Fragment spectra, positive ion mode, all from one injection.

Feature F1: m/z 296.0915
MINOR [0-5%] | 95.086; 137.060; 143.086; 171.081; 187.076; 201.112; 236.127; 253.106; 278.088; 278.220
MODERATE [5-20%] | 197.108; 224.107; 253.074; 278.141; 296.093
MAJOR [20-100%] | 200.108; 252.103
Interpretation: Ion C17H14NO4+; neutral C17H13NO4, RDBE 12; structure open. RT = 12.6 min.
Peak assignments: 296.093 C17H14NO4+ (precursor); 252.103 C16H14NO2+ (loss of CO2); 224.107 C15H14NO+ (loss of C2O3); 187.076 C12H11O2+ (loss of C5H3NO2)

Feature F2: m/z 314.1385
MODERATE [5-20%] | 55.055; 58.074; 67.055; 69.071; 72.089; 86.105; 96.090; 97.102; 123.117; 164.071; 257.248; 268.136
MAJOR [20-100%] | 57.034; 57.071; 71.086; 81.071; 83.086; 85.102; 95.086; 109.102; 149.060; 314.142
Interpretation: Composition C18H20NO4+; not identified further. RT = 12.6 min.
Peak assignments: 314.142 C18H20NO4+ (precursor); 164.071 C9H10NO2+ (loss of C9H10O2); 149.060 C9H9O2+ (loss of C9H11NO2); 123.117 C9H15+ (loss of C9H5NO4); 109.102 C8H13+; 97.102 C7H13+; 95.086 C7H11+; 85.102 C6H13+; 83.086 C6H11+; 81.071 C6H9+; 71.086 C5H11+; 69.071 C5H9+; 67.055 C5H7+; 57.071 C4H9+; 57.034 C3H5O+; 55.055 C4H7+

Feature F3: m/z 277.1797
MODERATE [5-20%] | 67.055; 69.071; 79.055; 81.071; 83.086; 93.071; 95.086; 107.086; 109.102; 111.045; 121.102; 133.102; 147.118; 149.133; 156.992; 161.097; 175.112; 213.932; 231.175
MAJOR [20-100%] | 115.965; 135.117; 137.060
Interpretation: Composition C17H25O3+; not identified further. RT = 12.6 min.
Peak assignments: 231.175 C16H23O+ (loss of CH2O2); 175.112 C12H15O+ (loss of C5H10O2); 161.097 C11H13O+ (loss of C6H12O2); 149.133 C11H17+ (loss of C6H8O3); 147.118 C11H15+ (loss of C6H10O3); 137.060 C8H9O2+ (loss of C9H16O); 135.117 C10H15+ (loss of C7H10O3); 133.102 C10H13+ (loss of C7H12O3); 121.102 C9H13+ (loss of C8H12O3); 111.045 C6H7O2+ (loss of C11H18O); 109.102 C8H13+ (loss of C9H12O3); 107.086 C8H11+ (loss of C9H14O3); 95.086 C7H11+ (loss of C10H14O3); 93.071 C7H9+ (loss of C10H16O3); 83.086 C6H11+ (loss of C11H14O3); 81.071 C6H9+ (loss of C11H16O3); 79.055 C6H7+ (loss of C11H18O3); 69.071 C5H9+; 67.055 C5H7+

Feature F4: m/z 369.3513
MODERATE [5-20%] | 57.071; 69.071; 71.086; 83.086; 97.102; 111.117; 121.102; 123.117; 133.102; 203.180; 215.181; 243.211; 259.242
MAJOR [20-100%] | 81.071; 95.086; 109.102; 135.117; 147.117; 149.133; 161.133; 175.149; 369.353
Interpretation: Composition C27H45+; not identified further. Class: Steroids and steroid derivatives. RT = 12.6 min.
Peak assignments: 369.353 C27H45+ (precursor); 259.242 C19H31+ (loss of C8H14); 243.211 C18H27+ (loss of C9H18); 215.181 C16H23+ (loss of C11H22); 203.180 C15H23+ (loss of C12H22); 175.149 C13H19+ (loss of C14H26); 161.133 C12H17+; 149.133 C11H17+; 147.117 C11H15+; 135.117 C10H15+; 133.102 C10H13+; 123.117 C9H15+; 121.102 C9H13+; 111.117 C8H15+; 109.102 C8H13+; 97.102 C7H13+; 95.086 C7H11+; 83.086 C6H11+; 81.071 C6H9+; 71.086 C5H11+; 69.071 C5H9+; 57.071 C4H9+

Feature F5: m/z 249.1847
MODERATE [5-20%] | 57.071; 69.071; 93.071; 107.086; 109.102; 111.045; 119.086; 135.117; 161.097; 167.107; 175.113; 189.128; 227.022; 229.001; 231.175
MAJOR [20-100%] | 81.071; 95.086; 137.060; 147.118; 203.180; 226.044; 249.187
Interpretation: Composition C16H25O2+; not identified further. RT = 12.6 min.
Peak assignments: 249.187 C16H25O2+ (precursor); 231.175 C16H23O+ (loss of H2O); 203.180 C15H23+ (loss of CH2O2); 189.128 C13H17O+ (loss of C3H8O); 175.113 C12H15O+ (loss of C4H10O); 167.107 C10H15O2+ (loss of C6H10); 161.097 C11H13O+ (loss of C5H12O); 147.118 C11H15+ (loss of C5H10O2); 137.060 C8H9O2+ (loss of C8H16); 135.117 C10H15+ (loss of C6H10O2); 119.086 C9H11+ (loss of C7H14O2); 111.045 C6H7O2+ (loss of C10H18); 109.102 C8H13+ (loss of C8H12O2); 107.086 C8H11+ (loss of C8H14O2); 95.086 C7H11+ (loss of C9H14O2); 93.071 C7H9+ (loss of C9H16O2); 81.071 C6H9+ (loss of C10H16O2); 69.071 C5H9+ (loss of C11H16O2); 57.071 C4H9+ (loss of C12H16O2)

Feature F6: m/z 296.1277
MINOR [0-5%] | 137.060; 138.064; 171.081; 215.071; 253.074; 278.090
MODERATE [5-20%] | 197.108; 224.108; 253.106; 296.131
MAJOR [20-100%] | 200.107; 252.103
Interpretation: Composition C18H18NO3+; not identified further. Another ion of the same compound would help confirm this. RT = 12.6 min.
Peak assignments: 296.131 C18H18NO3+ (precursor); 252.103 C16H14NO2+ (loss of C2H4O); 224.108 C15H14NO+ (loss of C3H4O2); 200.107 C13H14NO+ (loss of C5H4O2)

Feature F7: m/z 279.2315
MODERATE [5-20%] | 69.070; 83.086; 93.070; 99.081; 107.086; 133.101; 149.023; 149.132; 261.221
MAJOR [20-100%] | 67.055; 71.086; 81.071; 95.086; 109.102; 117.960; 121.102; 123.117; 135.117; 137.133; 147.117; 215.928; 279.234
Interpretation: Composition C18H31O2+; not identified further. May be an in-source fragment. RT = 12.6 min.
Peak assignments: 279.234 C18H31O2+ (precursor); 261.221 C18H29O+ (loss of H2O); 149.132 C11H17+ (loss of C7H14O2); 147.117 C11H15+ (loss of C7H16O2); 137.133 C10H17+ (loss of C8H14O2); 135.117 C10H15+ (loss of C8H16O2); 133.101 C10H13+ (loss of C8H18O2); 123.117 C9H15+ (loss of C9H16O2); 121.102 C9H13+ (loss of C9H18O2); 109.102 C8H13+ (loss of C10H18O2); 107.086 C8H11+ (loss of C10H20O2); 99.081 C6H11O+ (loss of C12H20O); 95.086 C7H11+ (loss of C11H20O2); 93.070 C7H9+ (loss of C11H22O2); 83.086 C6H11+ (loss of C12H20O2); 81.071 C6H9+ (loss of C12H22O2); 71.086 C5H11+; 69.070 C5H9+; 67.055 C5H7+

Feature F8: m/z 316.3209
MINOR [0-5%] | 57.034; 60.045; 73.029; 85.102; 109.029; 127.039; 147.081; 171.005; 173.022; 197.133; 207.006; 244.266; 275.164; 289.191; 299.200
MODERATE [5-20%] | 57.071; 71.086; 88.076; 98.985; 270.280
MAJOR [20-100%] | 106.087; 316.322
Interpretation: Composition C19H42NO2+; not identified further. RT = 12.6 min.
Peak assignments: 316.322 C19H42NO2+ (precursor); 270.280 C17H36NO+ (loss of C2H6O); 85.102 C6H13+; 73.029 C3H5O2+; 71.086 C5H11+; 57.071 C4H9+; 57.034 C3H5O+

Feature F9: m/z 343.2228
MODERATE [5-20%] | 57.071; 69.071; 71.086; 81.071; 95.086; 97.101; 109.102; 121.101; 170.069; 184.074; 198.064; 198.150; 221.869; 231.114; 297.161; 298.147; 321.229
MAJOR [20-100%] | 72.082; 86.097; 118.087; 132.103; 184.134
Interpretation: C17H31N2O5+; most likely C17H30N2O5 as [M+H]+. No structure assigned. RT = 12.6 min.
Peak assignments: 198.150 C11H20NO2+ (loss of C6H11NO3); 198.064 C8H10N2O4+•; 184.134 C10H18NO2+ (loss of C7H13NO3); 132.103 C6H14NO2+; 121.101 C9H13+; 118.087 C5H12NO2+; 109.102 C8H13+; 97.101 C7H13+; 95.086 C7H11+; 86.097 C5H12N+; 81.071 C6H9+; 72.082 C4H10N+; 71.086 C5H11+; 69.071 C5H9+; 57.071 C4H9+

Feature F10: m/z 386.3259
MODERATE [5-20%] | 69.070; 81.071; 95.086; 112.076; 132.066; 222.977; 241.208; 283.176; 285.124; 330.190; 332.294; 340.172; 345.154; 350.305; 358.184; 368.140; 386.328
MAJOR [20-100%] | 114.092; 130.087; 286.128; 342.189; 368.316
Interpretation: Composition C22H44NO4+; not identified further. RT = 12.6 min.
Peak assignments: 386.328 C22H44NO4+ (precursor); 368.316 C22H42NO3+ (loss of H2O); 132.066 C5H10NO3+; 130.087 C6H12NO2+; 114.092 C6H12NO+; 112.076 C6H10NO+; 95.086 C7H11+; 81.071 C6H9+; 69.070 C5H9+

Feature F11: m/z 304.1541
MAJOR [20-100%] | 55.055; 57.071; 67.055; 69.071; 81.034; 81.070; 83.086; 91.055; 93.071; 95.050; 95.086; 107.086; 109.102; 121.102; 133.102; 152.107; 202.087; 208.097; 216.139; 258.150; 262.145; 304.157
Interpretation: Composition C17H22NO4+; not identified further. RT = 12.6 min.
Peak assignments: 304.157 C17H22NO4+ (precursor); 262.145 C15H20NO3+ (loss of C2H2O); 258.150 C16H20NO2+ (loss of CH2O2); 216.139 C14H18NO+ (loss of C3H4O3); 208.097 C11H14NO3+ (loss of C6H8O); 202.087 C12H12NO2+ (loss of C5H10O2); 152.107 C9H14NO+ (loss of C8H8O3); 133.102 C10H13+ (loss of C7H9NO4); 121.102 C9H13+ (loss of C8H9NO4); 109.102 C8H13+ (loss of C9H9NO4); 107.086 C8H11+ (loss of C9H11NO4); 95.086 C7H11+; 95.050 C6H7O+; 93.071 C7H9+; 91.055 C7H7+; 83.086 C6H11+; 81.070 C6H9+; 81.034 C5H5O+; 69.071 C5H9+; 67.055 C5H7+; 57.071 C4H9+; 55.055 C4H7+

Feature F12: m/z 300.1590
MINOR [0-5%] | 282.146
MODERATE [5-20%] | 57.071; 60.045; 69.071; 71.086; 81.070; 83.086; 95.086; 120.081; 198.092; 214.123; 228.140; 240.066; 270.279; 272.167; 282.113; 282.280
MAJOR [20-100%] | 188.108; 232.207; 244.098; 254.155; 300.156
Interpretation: Composition C18H22NO3+; not identified further. RT = 12.6 min.
Peak assignments: 254.155 C17H20NO+ (loss of CH2O2); 244.098 C14H14NO3+ (loss of C4H8); 228.140 C15H18NO+ (loss of C3H4O2); 214.123 C14H16NO+ (loss of C4H6O2); 198.092 C13H12NO+ (loss of C5H10O2); 188.108 C12H14NO+ (loss of C6H8O2); 120.081 C8H10N+ (loss of C10H12O3); 95.086 C7H11+; 83.086 C6H11+; 81.070 C6H9+; 71.086 C5H11+; 69.071 C5H9+; 60.045 C2H6NO+; 57.071 C4H9+

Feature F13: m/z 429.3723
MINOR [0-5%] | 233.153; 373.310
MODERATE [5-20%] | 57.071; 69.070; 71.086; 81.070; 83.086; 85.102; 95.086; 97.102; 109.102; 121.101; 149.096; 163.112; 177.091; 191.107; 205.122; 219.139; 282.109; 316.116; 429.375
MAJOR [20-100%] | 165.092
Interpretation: Composition C29H49O2+; not identified further. RT = 12.7 min.
Peak assignments: 429.375 C29H49O2+ (precursor); 373.310 C25H41O2+ (loss of C4H8); 219.139 C14H19O2+; 205.122 C13H17O2+; 191.107 C12H15O2+; 177.091 C11H13O2+; 165.092 C10H13O2+; 163.112 C11H15O+; 149.096 C10H13O+; 121.101 C9H13+; 109.102 C8H13+; 97.102 C7H13+; 95.086 C7H11+; 85.102 C6H13+; 83.086 C6H11+; 81.070 C6H9+; 71.086 C5H11+; 69.070 C5H9+; 57.071 C4H9+

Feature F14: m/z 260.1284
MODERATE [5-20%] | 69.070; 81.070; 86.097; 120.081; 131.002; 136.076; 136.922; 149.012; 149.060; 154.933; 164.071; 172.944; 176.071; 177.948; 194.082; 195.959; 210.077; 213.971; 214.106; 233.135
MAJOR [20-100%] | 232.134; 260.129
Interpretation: Composition C15H18NO3+; not identified further. RT = 12.7 min.
Peak assignments: 260.129 C15H18NO3+ (precursor); 232.134 C14H18NO2+ (loss of CO); 194.082 C10H12NO3+ (loss of C5H6); 176.071 C10H10NO2+ (loss of C5H8O); 164.071 C9H10NO2+ (loss of C6H8O); 149.060 C9H9O2+ (loss of C6H9NO); 136.076 C8H10NO+ (loss of C7H8O2); 120.081 C8H10N+ (loss of C7H8O3); 86.097 C5H12N+ (loss of C10H6O3); 81.070 C6H9+ (loss of C9H9NO3); 69.070 C5H9+ (loss of C10H9NO3)

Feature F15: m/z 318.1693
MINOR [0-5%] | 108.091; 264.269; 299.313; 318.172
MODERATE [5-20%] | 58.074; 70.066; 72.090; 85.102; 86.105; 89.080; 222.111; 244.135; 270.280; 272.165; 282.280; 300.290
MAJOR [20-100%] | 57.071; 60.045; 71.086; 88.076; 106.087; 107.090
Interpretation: Composition C18H24NO4+; not identified further. RT = 12.7 min.
Peak assignments: 318.172 C18H24NO4+ (precursor); 272.165 C17H22NO2+ (loss of CH2O2); 244.135 C15H18NO2+ (loss of C3H6O2); 106.087 C4H12NO2+; 88.076 C4H10NO+; 85.102 C6H13+; 71.086 C5H11+; 70.066 C4H8N+; 60.045 C2H6NO+; 57.071 C4H9+

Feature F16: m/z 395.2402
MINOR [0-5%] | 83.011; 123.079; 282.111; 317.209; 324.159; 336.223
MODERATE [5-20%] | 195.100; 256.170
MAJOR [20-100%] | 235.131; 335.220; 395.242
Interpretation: C20H36NaO6+; most likely C20H36O6 as [M+Na]+. No structure assigned. Class: Fatty Acyls. RT = 12.7 min.
Ranked candidates for C20H36O6 [M+Na]+: CCCCCC(O)C(C=CC(O)CCCCCCCC(=O)O)OC(C)=O (in silico) (7%); CCCCCC(OC(C)=O)C(O)C=CC(O)CCCCCCCC(=O)O (in silico) (3%); not listed (90%)
Peak assignments: 395.242 C20H36NaO6+ (precursor); 335.220 C18H32NaO4+ (loss of C2H4O2); 235.131 C12H20NaO3+ (loss of C8H16O3); 195.100 C9H16NaO3+

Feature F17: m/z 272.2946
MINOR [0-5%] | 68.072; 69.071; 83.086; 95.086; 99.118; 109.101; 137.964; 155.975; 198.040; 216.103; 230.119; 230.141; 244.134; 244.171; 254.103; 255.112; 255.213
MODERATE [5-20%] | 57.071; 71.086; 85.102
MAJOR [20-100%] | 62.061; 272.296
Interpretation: C17H38NO+; most likely C17H37NO as [M+H]+. No structure assigned. RT = 12.7 min.
Ranked candidates for C17H37NO [M+H]+: CCCCCCCCCCCCCC(C)NCCO (in silico) (12%); 2-pentadecoxyethanamine, CCCCCCCCCCCCCCCOCCN (10%); not listed (78%)
Peak assignments: 272.296 C17H38NO+ (precursor); 95.086 C7H11+ (loss of C10H27NO); 85.102 C6H13+ (loss of C11H25NO); 71.086 C5H11+; 62.061 C2H8NO+; 57.071 C4H9+

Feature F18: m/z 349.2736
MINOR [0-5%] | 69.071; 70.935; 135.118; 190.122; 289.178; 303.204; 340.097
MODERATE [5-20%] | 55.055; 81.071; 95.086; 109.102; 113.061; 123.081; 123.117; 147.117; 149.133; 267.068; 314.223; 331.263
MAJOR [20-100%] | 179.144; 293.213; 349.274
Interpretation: Composition C22H37O3+; not identified further. RT = 12.7 min.
Ranked candidates for C22H36O3 [M+H]+: CCCC=Cc1oc(CCCCCCCCCCC(=O)O)c(C)c1C (34%); not listed (66%)
Peak assignments: 349.274 C22H37O3+ (precursor); 293.213 C18H29O3+ (loss of C4H8); 179.144 C12H19O+ (loss of C10H18O2); 149.133 C11H17+; 147.117 C11H15+; 135.118 C10H15+; 123.117 C9H15+; 123.081 C8H11O+; 113.061 C6H9O2+; 109.102 C8H13+; 95.086 C7H11+; 81.071 C6H9+; 69.071 C5H9+; 55.055 C4H7+

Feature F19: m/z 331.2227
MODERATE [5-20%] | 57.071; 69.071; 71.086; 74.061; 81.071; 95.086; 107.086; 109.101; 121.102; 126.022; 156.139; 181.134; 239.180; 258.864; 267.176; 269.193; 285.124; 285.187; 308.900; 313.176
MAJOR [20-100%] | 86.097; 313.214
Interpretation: Best formula C16H30N2O5 as [M+H]+; not identified further. RT = 12.7 min.
Peak assignments: 313.214 C16H29N2O4+ (loss of H2O); 181.134 C10H17N2O+ (loss of C6H14O4); 156.139 C9H18NO+ (loss of C7H13NO4); 121.102 C9H13+; 109.101 C8H13+; 107.086 C8H11+; 95.086 C7H11+; 86.097 C5H12N+; 81.071 C6H9+; 74.061 C3H8NO+; 71.086 C5H11+; 69.071 C5H9+; 57.071 C4H9+

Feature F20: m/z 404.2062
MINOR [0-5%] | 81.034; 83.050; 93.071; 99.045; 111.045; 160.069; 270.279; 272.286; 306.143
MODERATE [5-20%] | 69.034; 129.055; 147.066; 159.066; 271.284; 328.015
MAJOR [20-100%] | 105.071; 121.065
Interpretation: C22H30NO6+; most likely C22H26O6 as [M+NH4]+. No structure assigned. RT = 12.8 min.
Ranked candidates for C22H26O6 [M+NH4]+: Cc1ccc(C2OC3COC(c4ccc(C)cc4)OC3C(C(O)CO)O2)cc1 (47%); Cc1ccc(C2OCC(C(O)C(O)C3COC(c4ccc(C)cc4)O3)O2)cc1 (9%); Cc1ccccc1C1OC2COC(c3ccccc3C)OC2C(C(O)CO)O1 (4%); Cc1ccc(C2OCC(C3OC(c4ccc(C)cc4)OC3C(O)CO)O2)cc1 (3%); not listed (37%)
Peak assignments: 159.066 C7H11O4+; 147.066 C6H11O4+; 129.055 C6H9O3+; 121.065 C8H9O+; 111.045 C6H7O2+; 105.071 C8H9+; 69.034 C4H5O+

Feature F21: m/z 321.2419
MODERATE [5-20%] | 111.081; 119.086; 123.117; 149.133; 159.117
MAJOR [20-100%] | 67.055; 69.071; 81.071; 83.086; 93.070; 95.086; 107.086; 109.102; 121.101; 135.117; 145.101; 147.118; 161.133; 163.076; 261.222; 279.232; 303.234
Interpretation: Composition C20H33O3+; not identified further. RT = 12.8 min.
Peak assignments: 303.234 C20H31O2+ (loss of H2O); 279.232 C18H31O2+ (loss of C2H2O); 261.222 C18H29O+ (loss of C2H4O2); 163.076 C10H11O2+ (loss of C10H22O); 161.133 C12H17+ (loss of C8H16O3); 159.117 C12H15+ (loss of C8H18O3); 149.133 C11H17+ (loss of C9H16O3); 147.118 C11H15+ (loss of C9H18O3); 145.101 C11H13+ (loss of C9H20O3); 135.117 C10H15+ (loss of C10H18O3); 123.117 C9H15+ (loss of C11H18O3); 121.101 C9H13+; 119.086 C9H11+; 111.081 C7H11O+; 109.102 C8H13+; 107.086 C8H11+; 95.086 C7H11+; 93.070 C7H9+; 83.086 C6H11+; 81.071 C6H9+; 69.071 C5H9+; 67.055 C5H7+

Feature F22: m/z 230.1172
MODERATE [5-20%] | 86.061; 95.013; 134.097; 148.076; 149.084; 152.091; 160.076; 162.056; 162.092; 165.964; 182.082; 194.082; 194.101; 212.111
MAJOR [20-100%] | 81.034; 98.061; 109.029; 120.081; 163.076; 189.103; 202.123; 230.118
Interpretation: Composition C14H16NO2+; not identified further. RT = 12.8 min.
Peak assignments: 230.118 C14H16NO2+ (precursor); 202.123 C13H16NO+ (loss of CO); 163.076 C10H11O2+ (loss of C4H5N); 162.092 C10H12NO+ (loss of C4H4O); 162.056 C9H8NO2+ (loss of C5H8); 160.076 C10H10NO+ (loss of C4H6O); 149.084 C9H11NO+•; 148.076 C9H10NO+ (loss of C5H6O); 134.097 C9H12N+ (loss of C5H4O2); 120.081 C8H10N+ (loss of C6H6O2); 109.029 C6H5O2+ (loss of C8H11N); 98.061 C5H8NO+ (loss of C9H8O); 95.013 C5H3O2+ (loss of C9H13N); 86.061 C4H8NO+ (loss of C10H8O); 81.034 C5H5O+ (loss of C9H11NO)

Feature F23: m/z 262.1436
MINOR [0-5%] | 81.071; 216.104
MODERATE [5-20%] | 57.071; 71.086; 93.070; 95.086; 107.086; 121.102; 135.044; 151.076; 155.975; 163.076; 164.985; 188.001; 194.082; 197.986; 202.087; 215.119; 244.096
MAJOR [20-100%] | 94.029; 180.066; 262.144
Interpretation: Composition C15H20NO3+; not identified further. RT = 12.8 min.
Peak assignments: 262.144 C15H20NO3+ (precursor); 202.087 C12H12NO2+ (loss of C3H8O); 194.082 C10H12NO3+ (loss of C5H8); 180.066 C9H10NO3+ (loss of C6H10); 163.076 C10H11O2+ (loss of C5H9NO); 151.076 C9H11O2+ (loss of C6H9NO); 135.044 C8H7O2+ (loss of C7H13NO); 121.102 C9H13+ (loss of C6H7NO3); 107.086 C8H11+ (loss of C7H9NO3); 95.086 C7H11+ (loss of C8H9NO3); 94.029 C5H4NO+ (loss of C10H16O2); 93.070 C7H9+ (loss of C8H11NO3); 81.071 C6H9+ (loss of C9H11NO3); 71.086 C5H11+ (loss of C10H9NO3); 57.071 C4H9+

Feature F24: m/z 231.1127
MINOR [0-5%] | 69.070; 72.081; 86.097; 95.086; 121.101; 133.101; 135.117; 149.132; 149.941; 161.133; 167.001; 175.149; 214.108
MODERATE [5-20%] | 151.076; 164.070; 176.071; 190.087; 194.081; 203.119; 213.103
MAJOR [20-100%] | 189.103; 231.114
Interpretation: Composition C13H15N2O2+; not identified further. RT = 12.8 min.
Peak assignments: 231.114 C13H15N2O2+ (precursor); 213.103 C13H13N2O+ (loss of H2O); 203.119 C12H15N2O+ (loss of CO); 190.087 C11H12NO2+ (loss of C2H3N); 189.103 C11H13N2O+ (loss of C2H2O); 176.071 C10H10NO2+ (loss of C3H5N); 151.076 C9H11O2+ (loss of C4H4N2); 135.117 C10H15+ (loss of C3N2O2); 133.101 C10H13+ (loss of C3H2N2O2); 121.101 C9H13+ (loss of C4H2N2O2); 95.086 C7H11+ (loss of C6H4N2O2); 72.081 C4H10N+ (loss of C9H5NO2); 69.070 C5H9+ (loss of C8H6N2O2)

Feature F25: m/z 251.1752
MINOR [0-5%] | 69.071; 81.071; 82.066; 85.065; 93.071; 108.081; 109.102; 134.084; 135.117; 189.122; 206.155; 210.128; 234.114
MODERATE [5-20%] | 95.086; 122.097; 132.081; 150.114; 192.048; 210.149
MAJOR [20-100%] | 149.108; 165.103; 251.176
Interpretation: Composition C14H23N2O2+; not identified further. RT = 12.8 min.
Peak assignments: 251.176 C14H23N2O2+ (precursor); 210.149 C12H20NO2+ (loss of C2H3N); 206.155 C13H20NO+ (loss of CH3NO); 165.103 C9H13N2O+ (loss of C5H10O); 149.108 C9H13N2+ (loss of C5H10O2); 132.081 C9H10N+ (loss of C5H13NO2); 122.097 C8H12N+ (loss of C6H11NO2); 95.086 C7H11+ (loss of C7H12N2O2); 81.071 C6H9+ (loss of C8H14N2O2)

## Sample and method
Source given for the study: cereal vinegar sediment (food)
MS platform: Q Exactive HF-X
Study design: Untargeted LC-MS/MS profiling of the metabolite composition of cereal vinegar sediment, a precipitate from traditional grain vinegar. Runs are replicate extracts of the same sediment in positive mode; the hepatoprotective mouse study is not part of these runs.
Extract: 80% methanol
Material: cereal vinegar sediment
Method: positive mode, HSS T3, Q Exactive HF-X
Project: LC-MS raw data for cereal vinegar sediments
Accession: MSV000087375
